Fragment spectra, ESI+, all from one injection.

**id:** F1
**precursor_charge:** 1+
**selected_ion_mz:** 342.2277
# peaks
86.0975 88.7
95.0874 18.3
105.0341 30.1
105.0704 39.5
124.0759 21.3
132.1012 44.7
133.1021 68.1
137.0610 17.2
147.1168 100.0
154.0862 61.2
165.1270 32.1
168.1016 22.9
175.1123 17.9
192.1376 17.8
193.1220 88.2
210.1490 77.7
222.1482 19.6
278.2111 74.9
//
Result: Ion C18H32NO5+, likely [M+H]+ of C18H31NO5; structure open. Elutes at 5.7 min.
Assigned peaks: m/z 210.1490 C12H20NO2+; m/z 193.1220 C12H17O2+; m/z 175.1123 C12H15O+; m/z 168.1016 C9H14NO2+; m/z 165.1270 C11H17O+; m/z 154.0862 C8H12NO2+; m/z 147.1168 C11H15+; m/z 137.0610 C8H9O2+; m/z 133.1021 C10H13+; m/z 132.1012 C6H14NO2+; m/z 124.0759 C7H10NO+; m/z 105.0704 C8H9+; m/z 105.0341 C7H5O+; m/z 86.0975 C5H12N+

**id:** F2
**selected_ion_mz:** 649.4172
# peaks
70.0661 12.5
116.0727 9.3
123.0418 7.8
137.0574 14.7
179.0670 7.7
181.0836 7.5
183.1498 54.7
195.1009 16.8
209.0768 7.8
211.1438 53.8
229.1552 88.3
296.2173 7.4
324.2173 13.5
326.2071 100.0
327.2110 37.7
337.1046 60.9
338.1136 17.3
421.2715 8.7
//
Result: Not annotated. Elutes at 5.9 min.

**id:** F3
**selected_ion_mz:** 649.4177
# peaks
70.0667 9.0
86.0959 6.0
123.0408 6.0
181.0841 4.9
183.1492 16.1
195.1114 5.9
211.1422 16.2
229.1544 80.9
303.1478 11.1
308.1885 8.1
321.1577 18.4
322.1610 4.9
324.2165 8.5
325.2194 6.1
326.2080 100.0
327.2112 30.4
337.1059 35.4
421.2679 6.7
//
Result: Not annotated. Elutes at 6.1 min.

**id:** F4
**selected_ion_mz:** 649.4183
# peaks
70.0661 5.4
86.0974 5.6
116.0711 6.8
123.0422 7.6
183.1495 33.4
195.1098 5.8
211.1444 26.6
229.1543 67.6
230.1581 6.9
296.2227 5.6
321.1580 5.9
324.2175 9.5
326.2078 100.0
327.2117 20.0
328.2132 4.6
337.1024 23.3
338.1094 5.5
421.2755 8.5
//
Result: No confident match or formula. Elutes at 6.1 min.

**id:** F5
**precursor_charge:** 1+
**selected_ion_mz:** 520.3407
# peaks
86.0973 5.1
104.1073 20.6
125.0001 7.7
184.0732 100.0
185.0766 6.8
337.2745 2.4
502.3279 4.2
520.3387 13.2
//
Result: [M+H]+ of LPC 18:2, C26H50NO7P (rule-based lipid annotation). Elutes at 6.3 min.
Assigned peaks: m/z 520.3387 precursor; m/z 184.0732 C5H15NO4P+; m/z 125.0001 C2H6O4P+; m/z 104.1073 C5H14NO+; m/z 86.0973 C5H12N+

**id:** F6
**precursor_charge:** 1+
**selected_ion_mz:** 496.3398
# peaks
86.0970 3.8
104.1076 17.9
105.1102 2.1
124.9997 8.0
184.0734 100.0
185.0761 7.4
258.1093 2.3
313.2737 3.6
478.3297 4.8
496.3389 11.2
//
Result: [M+H]+ of LPC 16:0, C24H50NO7P (rule-based lipid annotation). Branching and the place of the chain on the backbone are not determined. Elutes at 6.5 min.
Assigned peaks: m/z 496.3389 precursor; m/z 478.3297 C24H49NO6P+; m/z 184.0734 C5H15NO4P+; m/z 124.9997 C2H6O4P+; m/z 104.1076 C5H14NO+

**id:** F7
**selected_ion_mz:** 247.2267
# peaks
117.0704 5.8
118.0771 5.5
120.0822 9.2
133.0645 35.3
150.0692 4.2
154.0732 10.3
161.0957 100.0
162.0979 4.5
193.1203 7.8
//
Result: Unknown. Elutes at 6.5 min.

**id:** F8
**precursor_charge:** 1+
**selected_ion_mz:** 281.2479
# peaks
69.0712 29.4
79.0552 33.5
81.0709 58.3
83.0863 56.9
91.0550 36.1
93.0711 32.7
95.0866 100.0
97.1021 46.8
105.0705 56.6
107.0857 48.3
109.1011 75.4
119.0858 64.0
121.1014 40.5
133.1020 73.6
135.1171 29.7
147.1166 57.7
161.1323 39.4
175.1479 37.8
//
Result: The ion is C18H33O2+. Class: Fatty Acyls. Elutes at 8.0 min.
Assigned peaks: m/z 147.1166 C11H15+; m/z 135.1171 C10H15+; m/z 133.1020 C10H13+; m/z 121.1014 C9H13+; m/z 119.0858 C9H11+; m/z 109.1011 C8H13+; m/z 107.0857 C8H11+; m/z 105.0705 C8H9+; m/z 97.1021 C7H13+; m/z 95.0866 C7H11+; m/z 93.0711 C7H9+; m/z 91.0550 C7H7+; m/z 83.0863 C6H11+; m/z 81.0709 C6H9+; m/z 79.0552 C6H7+

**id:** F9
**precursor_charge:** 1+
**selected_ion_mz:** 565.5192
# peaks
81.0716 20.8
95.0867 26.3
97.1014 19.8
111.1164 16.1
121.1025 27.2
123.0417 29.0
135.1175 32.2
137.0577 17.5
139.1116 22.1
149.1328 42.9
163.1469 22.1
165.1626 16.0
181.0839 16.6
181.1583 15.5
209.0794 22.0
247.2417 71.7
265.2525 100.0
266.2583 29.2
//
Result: The ion is C36H69O4+. Elutes at 8.5 min.
Assigned peaks: m/z 265.2525 C18H33O+; m/z 247.2417 C18H31+; m/z 181.1583 C12H21O+; m/z 149.1328 C11H17+; m/z 139.1116 C9H15O+; m/z 135.1175 C10H15+; m/z 111.1164 C8H15+; m/z 97.1014 C7H13+; m/z 95.0867 C7H11+

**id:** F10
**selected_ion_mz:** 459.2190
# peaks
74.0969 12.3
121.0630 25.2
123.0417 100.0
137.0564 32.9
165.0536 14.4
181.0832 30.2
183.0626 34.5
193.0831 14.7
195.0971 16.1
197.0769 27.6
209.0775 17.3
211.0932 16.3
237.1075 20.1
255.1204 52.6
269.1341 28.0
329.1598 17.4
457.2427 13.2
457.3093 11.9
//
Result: Unassigned. Elutes at 11.7 min.

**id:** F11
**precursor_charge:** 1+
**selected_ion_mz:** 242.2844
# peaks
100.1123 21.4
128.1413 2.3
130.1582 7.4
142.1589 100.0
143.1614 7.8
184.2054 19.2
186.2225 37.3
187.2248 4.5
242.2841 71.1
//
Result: Tetrabutylammonium, CCCC[N+](CCCC)(CCCC)CCCC; C16H36N, [M]+. No standard was run. Elutes at 12.1 min.
Ranked candidates for C16H36N [M]+: 97% Tetrabutylammonium, CCCC[N+](CCCC)(CCCC)CCCC; 3% none of these
Assigned peaks: m/z 242.2841 precursor; m/z 186.2225 C12H28N+; m/z 142.1589 C9H20N+; m/z 100.1123 C6H14N+

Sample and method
Organism: Homo sapiens
Acquired on: maXis
Method: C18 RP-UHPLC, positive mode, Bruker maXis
Clinical group: preterm infant
Material: milk feed
Dataset: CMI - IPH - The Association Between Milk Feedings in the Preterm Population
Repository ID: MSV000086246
